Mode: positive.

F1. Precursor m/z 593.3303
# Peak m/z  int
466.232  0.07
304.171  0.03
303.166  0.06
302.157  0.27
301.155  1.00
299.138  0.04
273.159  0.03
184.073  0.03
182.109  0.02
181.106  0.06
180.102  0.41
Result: C33H45N4O6+; most likely C33H44N4O6 as [M+H]+. No structure assigned. Likely class: Tetrapyrroles and derivatives. It comes off at 4.1 min.
Structure candidates for C33H44N4O6 [M+H]+, most likely first: Urobilinogen, CCC1=C(C)C(Cc2[nH]c(Cc3[nH]c(CC4NC(=O)C(C)=C4CC)c(C)c3CCC(=O)O)c(CCC(=O)O)c2C)NC1=O (0.45); other (0.55)
Peak assignments: 180.102 = C10H14NO2+; 301.155 = C17H21N2O3+; 303.166 = C12H23N4O5+; 466.232 = C26H32N3O5+

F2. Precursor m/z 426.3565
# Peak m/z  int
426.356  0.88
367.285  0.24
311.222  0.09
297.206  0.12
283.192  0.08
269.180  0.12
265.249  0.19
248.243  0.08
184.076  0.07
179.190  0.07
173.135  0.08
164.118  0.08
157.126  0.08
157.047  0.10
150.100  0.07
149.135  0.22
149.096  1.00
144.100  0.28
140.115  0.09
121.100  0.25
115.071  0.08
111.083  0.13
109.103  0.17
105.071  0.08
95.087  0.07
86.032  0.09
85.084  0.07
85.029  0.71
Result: Ion formula C25H48NO4+; adduct and structure open. Likely class: Fatty Acyls. It comes off at 4.1 min.
Peak assignments: 85.029 = C4H5O2+; 105.071 = C8H9+; 149.096 = C10H13O+; 283.192 = C16H27O4+; 297.206 = C17H29O4+; 311.222 = C18H31O4+; 367.285 = C22H39O4+ (loss of C3H9N); 426.356 = C25H48NO4+ (precursor)

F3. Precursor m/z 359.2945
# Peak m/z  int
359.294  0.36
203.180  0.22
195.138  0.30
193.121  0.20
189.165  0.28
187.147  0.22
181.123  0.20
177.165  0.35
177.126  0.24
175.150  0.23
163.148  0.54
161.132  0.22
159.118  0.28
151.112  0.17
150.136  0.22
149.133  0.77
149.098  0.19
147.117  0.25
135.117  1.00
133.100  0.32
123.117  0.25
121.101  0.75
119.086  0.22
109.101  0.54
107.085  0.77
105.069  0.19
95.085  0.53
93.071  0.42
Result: Ion formula C24H39O2+; adduct and structure open. Likely class: Steroids and steroid derivatives. It comes off at 4.2 min.
Peak assignments: 93.071 = C7H9+; 95.085 = C7H11+; 105.069 = C8H9+; 107.085 = C8H11+; 109.101 = C8H13+; 119.086 = C9H11+; 121.101 = C9H13+; 123.117 = C9H15+; 133.100 = C10H13+; 135.117 = C10H15+; 147.117 = C11H15+; 149.133 = C11H17+; 151.112 = C10H15O+; 159.118 = C12H15+; 161.132 = C12H17+; 163.148 = C12H19+; 177.126 = C12H17O+; 181.123 = C11H17O2+; 187.147 = C14H19+; 189.165 = C14H21+; 193.121 = C12H17O2+; 195.138 = C12H19O2+; 203.180 = C15H23+; 359.294 = C24H39O2+ (precursor)

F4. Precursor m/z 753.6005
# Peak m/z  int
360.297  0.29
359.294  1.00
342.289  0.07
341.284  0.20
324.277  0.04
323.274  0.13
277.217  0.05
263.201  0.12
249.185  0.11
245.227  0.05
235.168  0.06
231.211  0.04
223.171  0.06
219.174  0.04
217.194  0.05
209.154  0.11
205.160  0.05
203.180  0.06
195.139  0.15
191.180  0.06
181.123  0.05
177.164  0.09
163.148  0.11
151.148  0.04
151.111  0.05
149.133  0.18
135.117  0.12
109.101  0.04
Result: Ion formula C48H81O6+; adduct and structure open. Likely class: Steroids and steroid derivatives. It comes off at 4.2 min.
Peak assignments: 135.117 = C10H15+; 149.133 = C11H17+; 151.111 = C10H15O+; 163.148 = C12H19+; 177.164 = C13H21+; 181.123 = C11H17O2+; 191.180 = C14H23+; 195.139 = C12H19O2+; 203.180 = C15H23+; 205.160 = C14H21O+; 209.154 = C13H21O2+; 217.194 = C16H25+; 223.171 = C14H23O2+; 231.211 = C17H27+; 235.168 = C15H23O2+; 245.227 = C18H29+; 249.185 = C16H25O2+; 263.201 = C17H27O2+; 277.217 = C18H29O2+; 323.274 = C24H35+; 341.284 = C24H37O+; 359.294 = C24H39O2+

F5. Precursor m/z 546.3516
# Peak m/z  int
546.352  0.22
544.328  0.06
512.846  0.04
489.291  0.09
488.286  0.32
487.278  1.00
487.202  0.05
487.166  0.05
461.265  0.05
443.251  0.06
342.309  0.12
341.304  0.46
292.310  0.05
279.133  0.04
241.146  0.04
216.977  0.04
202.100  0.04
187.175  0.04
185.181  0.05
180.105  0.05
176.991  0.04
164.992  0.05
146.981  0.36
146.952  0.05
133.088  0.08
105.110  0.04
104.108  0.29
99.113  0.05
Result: Level 3: C26H54NO7P | [M+Na]+ | LPC 18:0 or isomer. Branching and the place of the chain on the backbone are not determined. Belongs to lysophosphatidylcholine. It comes off at 4.2 min.
Peak assignments: 104.108 = C5H14NO+; 146.981 = C2H5NaO4P+; 341.304 = C21H41O3+; 443.251 = C21H41NaO6P+; 487.278 = C23H45NaO7P+ (loss of C3H9N); 546.352 = C26H54NNaO7P+ (precursor)

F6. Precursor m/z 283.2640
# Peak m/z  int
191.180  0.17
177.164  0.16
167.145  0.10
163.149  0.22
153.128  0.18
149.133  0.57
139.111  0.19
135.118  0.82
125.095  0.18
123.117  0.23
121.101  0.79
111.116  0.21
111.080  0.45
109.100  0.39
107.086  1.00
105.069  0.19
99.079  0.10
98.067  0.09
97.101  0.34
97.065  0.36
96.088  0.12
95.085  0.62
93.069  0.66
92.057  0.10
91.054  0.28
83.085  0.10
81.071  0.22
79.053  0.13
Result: Ion formula C18H35O2+; adduct and structure open. Likely class: Fatty Acyls. It comes off at 4.4 min.
Peak assignments: 81.071 = C6H9+; 83.085 = C6H11+; 91.054 = C7H7+; 93.069 = C7H9+; 95.085 = C7H11+; 97.065 = C6H9O+; 97.101 = C7H13+; 99.079 = C6H11O+; 105.069 = C8H9+; 107.086 = C8H11+; 111.080 = C7H11O+; 111.116 = C8H15+; 121.101 = C9H13+; 123.117 = C9H15+; 135.118 = C10H15+; 139.111 = C9H15O+; 149.133 = C11H17+; 153.128 = C10H17O+

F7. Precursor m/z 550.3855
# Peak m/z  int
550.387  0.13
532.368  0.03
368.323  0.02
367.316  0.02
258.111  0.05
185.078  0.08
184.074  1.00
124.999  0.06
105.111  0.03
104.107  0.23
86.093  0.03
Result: [M+H]+ of LPC 20:1, C28H56NO7P (rule-based lipid annotation). Double-bond position and branching are not determined. It comes off at 4.5 min.
Peak assignments: 104.107 = C5H14NO+; 124.999 = C2H6O4P+; 184.074 = C5H15NO4P+; 550.387 = C28H57NO7P+ (precursor)

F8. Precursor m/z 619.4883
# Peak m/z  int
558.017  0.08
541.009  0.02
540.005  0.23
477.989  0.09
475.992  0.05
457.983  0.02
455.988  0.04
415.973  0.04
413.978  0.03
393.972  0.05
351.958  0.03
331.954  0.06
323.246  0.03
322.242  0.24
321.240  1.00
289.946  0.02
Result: Ion formula C36H68NaO6+; adduct and structure open. It comes off at 4.7 min.
Peak assignments: 321.240 = C18H34NaO3+

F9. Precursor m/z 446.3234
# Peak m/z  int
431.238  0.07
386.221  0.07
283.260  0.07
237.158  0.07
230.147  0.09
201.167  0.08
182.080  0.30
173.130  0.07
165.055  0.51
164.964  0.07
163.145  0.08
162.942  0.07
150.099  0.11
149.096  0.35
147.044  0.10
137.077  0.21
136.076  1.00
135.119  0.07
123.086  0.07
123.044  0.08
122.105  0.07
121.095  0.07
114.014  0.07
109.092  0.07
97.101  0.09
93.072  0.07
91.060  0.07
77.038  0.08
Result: Ion formula C27H44NO4+; adduct and structure open. Likely class: Carboxylic acids and derivatives. It comes off at 5.1 min.
Peak assignments: 77.038 = C6H5+; 97.101 = C7H13+; 123.044 = C7H7O2+; 136.076 = C8H10NO+; 147.044 = C9H7O2+; 149.096 = C10H13O+; 165.055 = C9H9O3+

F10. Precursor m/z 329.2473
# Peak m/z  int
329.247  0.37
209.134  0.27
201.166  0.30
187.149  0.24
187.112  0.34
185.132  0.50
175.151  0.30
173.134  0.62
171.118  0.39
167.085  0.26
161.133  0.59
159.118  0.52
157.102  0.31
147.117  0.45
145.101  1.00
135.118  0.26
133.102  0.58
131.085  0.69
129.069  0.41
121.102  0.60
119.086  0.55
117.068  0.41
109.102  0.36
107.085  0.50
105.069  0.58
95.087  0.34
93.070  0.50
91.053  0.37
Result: Ion formula C22H33O2+; adduct and structure open. It comes off at 5.4 min.
Peak assignments: 91.053 = C7H7+; 93.070 = C7H9+; 105.069 = C8H9+; 107.085 = C8H11+; 109.102 = C8H13+; 119.086 = C9H11+; 121.102 = C9H13+; 129.069 = C10H9+; 131.085 = C10H11+; 133.102 = C10H13+; 135.118 = C10H15+; 145.101 = C11H13+; 147.117 = C11H15+; 157.102 = C12H13+; 161.133 = C12H17+; 167.085 = C13H11+; 171.118 = C13H15+; 185.132 = C14H17+; 187.112 = C13H15O+; 187.149 = C14H19+; 329.247 = C22H33O2+ (precursor)

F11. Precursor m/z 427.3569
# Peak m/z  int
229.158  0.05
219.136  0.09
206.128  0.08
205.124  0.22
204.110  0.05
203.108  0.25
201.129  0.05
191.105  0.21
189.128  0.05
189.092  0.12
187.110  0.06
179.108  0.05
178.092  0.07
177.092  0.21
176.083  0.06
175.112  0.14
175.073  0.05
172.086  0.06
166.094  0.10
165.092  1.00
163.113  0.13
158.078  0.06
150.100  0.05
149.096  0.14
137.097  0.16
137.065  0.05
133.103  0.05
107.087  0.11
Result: Ion formula C29H47O2+; adduct and structure open. Likely class: Prenol lipids. It comes off at 5.8 min.
Structure candidates for C29H46O2 [M+H]+, most likely first: CC(C)=CCCC(C)=CCCC(C)CCCC1(C)CCc2c(C)c(O)c(C)c(C)c2O1 (0.48); other (0.52)
Peak assignments: 149.096 = C10H13O+; 165.092 = C10H13O2+; 175.112 = C12H15O+; 177.092 = C11H13O2+; 189.092 = C12H13O2+; 189.128 = C13H17O+; 203.108 = C13H15O2+; 205.124 = C13H17O2+; 229.158 = C16H21O+

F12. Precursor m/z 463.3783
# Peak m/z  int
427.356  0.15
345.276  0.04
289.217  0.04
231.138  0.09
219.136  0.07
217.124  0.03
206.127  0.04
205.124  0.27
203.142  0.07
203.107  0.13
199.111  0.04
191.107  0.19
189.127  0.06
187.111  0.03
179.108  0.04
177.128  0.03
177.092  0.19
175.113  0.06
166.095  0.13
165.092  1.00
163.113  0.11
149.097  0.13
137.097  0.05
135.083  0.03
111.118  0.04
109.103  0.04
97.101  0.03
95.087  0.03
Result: C29H51O4+; most likely C29H50O4 as [M+H]+. No structure assigned. Likely class: Prenol lipids. It comes off at 5.8 min.
Structure candidates for C29H50O4 [M+H]+, most likely first: Cc1c(C)c2c(c(C)c1O)CCC(C)(CCCC(C)CCCC(C)(O)CCCC(C)(C)O)O2 (0.22); Cc1c(C)c2c(c(C)c1O)CCC(C)(CCCC(C)CC(O)CC(C)CCCC(C)(C)O)O2 (0.05); CC1=C(C)C(=O)C(CCC(C)(O)CCCC(C)CCCC(C)CCCC(C)CO)=C(C)C1=O (0.04); other (0.69)
Peak assignments: 137.097 = C9H13O+; 149.097 = C10H13O+; 163.113 = C11H15O+; 165.092 = C10H13O2+; 177.092 = C11H13O2+; 179.108 = C11H15O2+; 189.127 = C13H17O+; 191.107 = C12H15O2+; 199.111 = C14H15O+; 203.107 = C13H15O2+; 203.142 = C14H19O+; 205.124 = C13H17O2+; 231.138 = C15H19O2+; 289.217 = C19H29O2+; 427.356 = C29H47O2+ (loss of 2 H2O)

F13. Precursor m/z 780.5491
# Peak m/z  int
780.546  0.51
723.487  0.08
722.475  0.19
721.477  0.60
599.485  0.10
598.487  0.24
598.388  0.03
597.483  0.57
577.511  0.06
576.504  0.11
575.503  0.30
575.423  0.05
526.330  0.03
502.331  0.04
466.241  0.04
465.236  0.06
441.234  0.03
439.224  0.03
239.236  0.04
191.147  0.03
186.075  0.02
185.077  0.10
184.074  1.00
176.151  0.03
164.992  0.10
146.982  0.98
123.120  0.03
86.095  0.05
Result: Ion formula C42H80NNaO8P+; adduct and structure open. Likely class: Glycerophospholipids. It comes off at 5.9 min.
Peak assignments: 86.095 = C5H12N+; 146.982 = C2H5NaO4P+; 164.992 = C2H7NaO5P+; 465.236 = C23H39NaO6P+; 575.423 = C33H61NaO4P+; 721.477 = C39H71NaO8P+ (loss of C3H9N); 722.475 = C38H70NNaO8P+ (loss of C4H10); 780.546 = C42H80NNaO8P+ (precursor)

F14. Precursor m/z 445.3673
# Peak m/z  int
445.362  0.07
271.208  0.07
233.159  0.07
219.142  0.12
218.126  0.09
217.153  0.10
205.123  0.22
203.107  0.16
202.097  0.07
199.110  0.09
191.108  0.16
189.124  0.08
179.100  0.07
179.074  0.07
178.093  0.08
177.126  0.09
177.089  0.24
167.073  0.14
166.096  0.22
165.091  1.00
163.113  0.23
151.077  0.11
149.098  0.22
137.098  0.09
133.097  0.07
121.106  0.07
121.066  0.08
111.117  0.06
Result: Ion formula C29H49O3+; adduct and structure open. Likely class: Prenol lipids. It comes off at 6.0 min.
Peak assignments: 111.117 = C8H15+; 121.066 = C8H9O+; 163.113 = C11H15O+; 165.091 = C10H13O2+; 191.108 = C12H15O2+; 203.107 = C13H15O2+; 205.123 = C13H17O2+; 271.208 = C19H27O+

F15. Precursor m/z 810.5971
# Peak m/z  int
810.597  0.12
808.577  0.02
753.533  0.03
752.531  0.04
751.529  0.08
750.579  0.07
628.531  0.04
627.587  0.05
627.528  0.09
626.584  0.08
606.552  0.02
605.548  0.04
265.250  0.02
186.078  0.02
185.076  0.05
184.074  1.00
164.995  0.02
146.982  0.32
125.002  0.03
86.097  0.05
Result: Ion formula C44H86NNaO8P+; adduct and structure open. Likely class: Glycerophospholipids. It comes off at 6.1 min.
Peak assignments: 86.097 = C5H12N+; 146.982 = C2H5NaO4P+; 750.579 = C42H82NNaO6P+ (loss of C2H4O2); 751.529 = C41H77NaO8P+ (loss of C3H9N); 810.597 = C44H86NNaO8P+ (precursor)

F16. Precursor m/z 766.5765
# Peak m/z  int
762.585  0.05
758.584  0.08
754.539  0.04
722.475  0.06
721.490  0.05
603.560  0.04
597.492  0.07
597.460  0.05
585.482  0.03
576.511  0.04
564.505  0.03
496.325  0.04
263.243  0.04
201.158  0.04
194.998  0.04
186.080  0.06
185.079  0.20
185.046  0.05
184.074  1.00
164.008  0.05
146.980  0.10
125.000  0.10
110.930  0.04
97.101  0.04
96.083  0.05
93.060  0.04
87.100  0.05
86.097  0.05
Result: Ion formula C44H81NO7P+; adduct and structure open. Likely class: Glycerophospholipids. It comes off at 6.4 min.
Peak assignments: 86.097 = C5H12N+; 97.101 = C7H13+; 125.000 = C2H6O4P+; 184.074 = C5H15NO4P+

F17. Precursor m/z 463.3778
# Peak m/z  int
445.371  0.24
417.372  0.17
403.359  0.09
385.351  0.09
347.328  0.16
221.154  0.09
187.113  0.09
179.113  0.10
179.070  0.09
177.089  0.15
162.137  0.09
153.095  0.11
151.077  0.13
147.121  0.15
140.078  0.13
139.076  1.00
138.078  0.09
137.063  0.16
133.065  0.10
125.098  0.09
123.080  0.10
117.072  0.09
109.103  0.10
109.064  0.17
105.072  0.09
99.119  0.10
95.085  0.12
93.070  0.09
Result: Ion formula C29H51O4+; adduct and structure open. It comes off at 7.0 min.
Structure candidates for C29H50O4 [M+H]+, most likely first: Alpha-Tocospiro A, CC(=O)C1(O)C(C)=C(C)C(=O)C12CCC(C)(CCCC(C)CCCC(C)CCCC(C)C)O2 (0.21); CC(=O)C12OC(C)(CCCC(C)CCCC(C)CCCC(C)C)CCC1(O)C(=O)C(C)=C2C (0.06); other (0.73)
Peak assignments: 93.070 = C7H9+; 95.085 = C7H11+; 109.064 = C7H9O+; 123.080 = C8H11O+; 133.065 = C9H9O+; 139.076 = C8H11O2+; 179.070 = C10H11O3+; 187.113 = C13H15O+; 221.154 = C14H21O2+; 403.359 = C27H47O2+ (loss of C2H4O2); 417.372 = C28H49O2+ (loss of CH2O2); 445.371 = C29H49O3+ (loss of H2O)

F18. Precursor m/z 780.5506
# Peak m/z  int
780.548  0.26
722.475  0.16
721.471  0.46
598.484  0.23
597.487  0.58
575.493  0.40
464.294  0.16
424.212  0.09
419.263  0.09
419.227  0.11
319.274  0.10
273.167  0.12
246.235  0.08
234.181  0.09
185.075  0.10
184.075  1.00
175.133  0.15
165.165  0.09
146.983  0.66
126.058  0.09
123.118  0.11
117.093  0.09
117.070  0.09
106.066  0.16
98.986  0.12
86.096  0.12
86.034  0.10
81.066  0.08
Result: Lipid PC 36:5 (C44H78NO8P, [M+H]+); chains and positions are not fixed. It comes off at 7.2 min.
Peak assignments: 86.096 = C5H12N+; 106.066 = C7H8N+; 117.070 = C9H9+; 123.118 = C9H15+; 146.983 = C4H4O4P+; 165.165 = C12H21+; 175.133 = C9H19O3+; 464.294 = C26H43NO4P+; 780.548 = C44H79NO8P+ (precursor)

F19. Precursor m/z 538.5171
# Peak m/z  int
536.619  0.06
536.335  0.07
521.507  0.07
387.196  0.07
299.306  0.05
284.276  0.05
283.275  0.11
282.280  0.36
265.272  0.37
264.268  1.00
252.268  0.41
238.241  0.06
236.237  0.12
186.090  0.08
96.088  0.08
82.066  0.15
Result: ceramide; Cer 18:1;O2/16:0; C34H67NO3; [M+H]+. Double-bond positions are not determined. It comes off at 7.4 min.
Peak assignments: 82.066 = C5H8N+; 236.237 = C16H30N+; 252.268 = C17H34N+; 264.268 = C18H34N+; 282.280 = C18H36NO+

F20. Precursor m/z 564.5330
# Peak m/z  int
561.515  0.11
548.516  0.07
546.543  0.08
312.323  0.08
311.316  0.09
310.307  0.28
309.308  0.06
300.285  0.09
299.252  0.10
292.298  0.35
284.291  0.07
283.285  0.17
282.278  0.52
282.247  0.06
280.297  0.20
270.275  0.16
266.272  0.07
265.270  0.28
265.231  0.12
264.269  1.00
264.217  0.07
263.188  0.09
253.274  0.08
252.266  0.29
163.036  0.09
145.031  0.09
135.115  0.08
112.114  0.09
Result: Cer 36:2;O2, C36H69NO3, [M+H]+; ceramide by its class-specific fragments. It comes off at 7.5 min.
Peak assignments: 264.269 = C18H34N+; 282.278 = C18H36NO+; 292.298 = C20H38N+

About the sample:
Sample origin: Mus musculus
MS platform: impact
Genotype: ApoE knockout
Material: feces
Study: ApoE-Knockout Mice Hypoxia Antibiotics
